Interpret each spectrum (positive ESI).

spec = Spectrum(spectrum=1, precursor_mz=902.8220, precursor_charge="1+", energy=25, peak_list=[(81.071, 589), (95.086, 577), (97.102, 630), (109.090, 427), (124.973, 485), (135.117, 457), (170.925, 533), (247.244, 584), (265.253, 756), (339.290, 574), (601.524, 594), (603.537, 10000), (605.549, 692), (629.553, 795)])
Level 3: TG 54:3 | C57H104O6 | [M+NH4]+. Observed at 22.1 min.
Peaks:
- 81.071: C6H9+
- 95.086: C7H11+
- 97.102: C7H13+
- 247.244: C18H31+
- 601.524: C39H69O4+

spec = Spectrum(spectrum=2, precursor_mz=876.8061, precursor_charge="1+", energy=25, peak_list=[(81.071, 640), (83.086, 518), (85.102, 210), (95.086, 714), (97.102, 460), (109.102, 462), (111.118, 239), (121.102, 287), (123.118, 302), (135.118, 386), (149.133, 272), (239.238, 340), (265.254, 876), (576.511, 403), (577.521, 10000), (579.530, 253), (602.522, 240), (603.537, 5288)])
Level 3: TG 52:2 | C55H102O6 | [M+NH4]+. Observed at 22.2 min.
Peaks:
- 81.071: C6H9+
- 83.086: C6H11+
- 95.086: C7H11+
- 97.102: C7H13+
- 109.102: C8H13+

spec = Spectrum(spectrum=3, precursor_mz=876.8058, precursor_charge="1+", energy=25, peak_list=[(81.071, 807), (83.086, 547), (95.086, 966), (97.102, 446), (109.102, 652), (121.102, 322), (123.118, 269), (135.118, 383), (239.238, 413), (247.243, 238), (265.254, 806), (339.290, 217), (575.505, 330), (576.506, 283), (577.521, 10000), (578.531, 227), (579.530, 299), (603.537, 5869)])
[M+NH4]+ of TG 52:2, C55H102O6 (rule-based lipid annotation). Only the total of carbons and double bonds is known. Observed at 22.1 min.
Peaks:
- 81.071: C6H9+
- 83.086: C6H11+
- 95.086: C7H11+
- 97.102: C7H13+
- 109.102: C8H13+
- 265.254: C18H33O+
- 603.537: C39H71O4+

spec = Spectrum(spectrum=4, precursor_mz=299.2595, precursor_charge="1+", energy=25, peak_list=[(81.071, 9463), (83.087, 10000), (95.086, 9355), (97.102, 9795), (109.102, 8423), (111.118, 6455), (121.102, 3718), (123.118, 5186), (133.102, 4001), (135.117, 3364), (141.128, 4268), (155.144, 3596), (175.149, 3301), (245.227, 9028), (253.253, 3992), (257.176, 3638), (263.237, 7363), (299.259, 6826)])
Level 3: related to FA 18:2, with +H2O (+18.0106 Da). That gives C18H35O3+. Probably water added: a hydrated form, or a less dehydrated ion of the same compound; the site is not known. The scaffold is a hypothesis. Observed at 22.1 min.
Peaks:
- 81.071: C6H9+
- 83.087: C6H11+
- 95.086: C7H11+
- 97.102: C7H13+
- 109.102: C8H13+
- 111.118: C8H15+
- 123.118: C9H15+
- 133.102: C10H13+
- 135.117: C10H15+
- 141.128: C9H17O+
- 155.144: C10H19O+
- 299.259: precursor

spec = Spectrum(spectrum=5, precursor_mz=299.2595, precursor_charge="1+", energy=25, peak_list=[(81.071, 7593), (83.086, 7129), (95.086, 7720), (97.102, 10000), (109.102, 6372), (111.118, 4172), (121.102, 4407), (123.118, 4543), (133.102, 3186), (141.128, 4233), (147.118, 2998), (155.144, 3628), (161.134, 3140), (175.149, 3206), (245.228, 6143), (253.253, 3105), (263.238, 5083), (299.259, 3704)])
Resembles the [M+H]+ spectrum of FA 18:2 (m/z 281.2475); the precursor differs by +H2O. That gives C18H35O3+. Most simply water added: a hydrated form, or a less dehydrated ion of the same compound, position undetermined. The link is tentative. Observed at 22.2 min.
Peaks:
- 81.071: C6H9+
- 83.086: C6H11+
- 95.086: C7H11+
- 97.102: C7H13+
- 109.102: C8H13+
- 111.118: C8H15+
- 123.118: C9H15+
- 133.102: C10H13+
- 141.128: C9H17O+
- 147.118: C11H15+
- 155.144: C10H19O+
- 161.134: C12H17+
- 245.228: C18H29+
- 299.259: precursor

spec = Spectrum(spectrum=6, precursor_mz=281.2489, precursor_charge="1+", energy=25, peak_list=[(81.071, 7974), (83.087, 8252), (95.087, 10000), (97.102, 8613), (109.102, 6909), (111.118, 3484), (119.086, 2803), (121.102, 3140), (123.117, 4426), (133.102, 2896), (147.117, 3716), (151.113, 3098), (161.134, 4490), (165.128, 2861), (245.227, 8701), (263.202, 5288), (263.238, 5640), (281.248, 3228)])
Composition C18H33O2+; not identified further. Class: Fatty Acyls. (p = 1.00). Observed at 22.1 min.
Peaks:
- 81.071: C6H9+
- 83.087: C6H11+
- 95.087: C7H11+
- 97.102: C7H13+
- 109.102: C8H13+
- 111.118: C8H15+
- 119.086: C9H11+
- 123.117: C9H15+
- 133.102: C10H13+
- 147.117: C11H15+
- 151.113: C10H15O+
- 165.128: C11H17O+
- 281.248: precursor

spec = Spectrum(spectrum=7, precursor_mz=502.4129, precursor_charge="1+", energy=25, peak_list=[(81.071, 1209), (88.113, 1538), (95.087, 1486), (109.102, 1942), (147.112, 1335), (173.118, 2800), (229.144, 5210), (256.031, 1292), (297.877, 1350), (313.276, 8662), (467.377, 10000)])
Tentative composition C28H56NO6+. Observed at 22.2 min.
Peaks:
- 81.071: C6H9+
- 95.087: C7H11+
- 109.102: C8H13+
- 173.118: C9H17O3+
- 313.276: C19H37O3+
- 467.377: C28H51O5+

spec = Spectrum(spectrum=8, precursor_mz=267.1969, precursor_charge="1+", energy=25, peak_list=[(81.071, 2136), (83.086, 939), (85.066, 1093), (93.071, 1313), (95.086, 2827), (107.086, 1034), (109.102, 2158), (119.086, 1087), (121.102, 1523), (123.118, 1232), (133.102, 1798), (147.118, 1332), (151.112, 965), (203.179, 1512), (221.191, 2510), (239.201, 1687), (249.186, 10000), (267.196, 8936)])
Composition C16H27O3+; not identified further. (p = 1.00). Observed at 22.1 min.
Peaks:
- 81.071: C6H9+
- 83.086: C6H11+
- 85.066: C5H9O+
- 93.071: C7H9+
- 95.086: C7H11+
- 107.086: C8H11+
- 109.102: C8H13+
- 119.086: C9H11+
- 123.118: C9H15+
- 133.102: C10H13+
- 147.118: C11H15+
- 151.112: C10H15O+
- 249.186: C16H25O2+
- 267.196: precursor

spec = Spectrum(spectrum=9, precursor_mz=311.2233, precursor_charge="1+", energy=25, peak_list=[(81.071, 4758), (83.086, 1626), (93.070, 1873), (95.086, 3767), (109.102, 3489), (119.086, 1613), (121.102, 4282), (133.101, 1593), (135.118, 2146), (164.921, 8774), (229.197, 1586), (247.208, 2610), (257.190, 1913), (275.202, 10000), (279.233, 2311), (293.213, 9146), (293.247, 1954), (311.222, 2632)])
Composition C18H31O4+; not identified further. (p = 0.97). Observed at 22.0 min.
Peaks:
- 81.071: C6H9+
- 83.086: C6H11+
- 93.070: C7H9+
- 95.086: C7H11+
- 109.102: C8H13+
- 119.086: C9H11+
- 135.118: C10H15+
- 229.197: C17H25+
- 247.208: C17H27O+
- 275.202: C18H27O2+
- 293.213: C18H29O3+
- 311.222: precursor

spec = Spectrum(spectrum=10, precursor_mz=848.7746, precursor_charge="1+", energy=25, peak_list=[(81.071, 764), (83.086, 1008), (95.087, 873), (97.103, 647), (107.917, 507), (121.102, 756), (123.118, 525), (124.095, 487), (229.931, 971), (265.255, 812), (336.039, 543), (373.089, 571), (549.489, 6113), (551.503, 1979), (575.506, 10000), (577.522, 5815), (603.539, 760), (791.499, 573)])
Level 3: TG 50:2 | C53H98O6 | [M+NH4]+. Observed at 22.2 min.
Peaks:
- 81.071: C6H9+
- 83.086: C6H11+
- 95.087: C7H11+
- 97.103: C7H13+
- 123.118: C9H15+
- 265.255: C18H33O+
- 575.506: C37H67O4+
- 577.522: C37H69O4+
- 603.539: C39H71O4+

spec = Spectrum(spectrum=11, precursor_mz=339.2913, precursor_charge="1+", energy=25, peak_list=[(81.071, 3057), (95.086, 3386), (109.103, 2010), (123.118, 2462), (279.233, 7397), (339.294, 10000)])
Composition C21H39O3+; not identified further. May be an in-source fragment. (p = 1.00). Observed at 22.1 min.
Peaks:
- 81.071: C6H9+
- 95.086: C7H11+
- 109.103: C8H13+
- 123.118: C9H15+
- 279.233: C18H31O2+
- 339.294: precursor

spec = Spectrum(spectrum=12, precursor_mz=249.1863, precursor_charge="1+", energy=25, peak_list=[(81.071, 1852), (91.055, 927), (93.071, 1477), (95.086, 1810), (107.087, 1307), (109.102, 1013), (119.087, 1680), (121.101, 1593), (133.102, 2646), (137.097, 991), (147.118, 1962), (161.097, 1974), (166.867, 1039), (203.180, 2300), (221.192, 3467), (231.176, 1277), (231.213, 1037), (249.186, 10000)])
Composition C16H25O2+; not identified further. (p = 1.00). Observed at 22.1 min.
Peaks:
- 81.071: C6H9+
- 91.055: C7H7+
- 93.071: C7H9+
- 95.086: C7H11+
- 107.087: C8H11+
- 109.102: C8H13+
- 119.087: C9H11+
- 133.102: C10H13+
- 137.097: C9H13O+
- 147.118: C11H15+
- 161.097: C11H13O+
- 203.180: C15H23+
- 221.192: C15H25O+
- 231.176: C16H23O+
- 249.186: precursor

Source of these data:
Organism or sample type: Mus musculus
Acquired on: Thermo Q Exactive Plus Orbitrap
Run details: material: liver; treatment: high-fat diet; time: 16 weeks; method: positive mode, reversed phase C18; genotype: LBP overexpression knock-in (LBP KI/KI); chromatography: Reversed phase; ACQUITY UPLC CSH C18 (100 x 2.1mm,1.7um)
Study: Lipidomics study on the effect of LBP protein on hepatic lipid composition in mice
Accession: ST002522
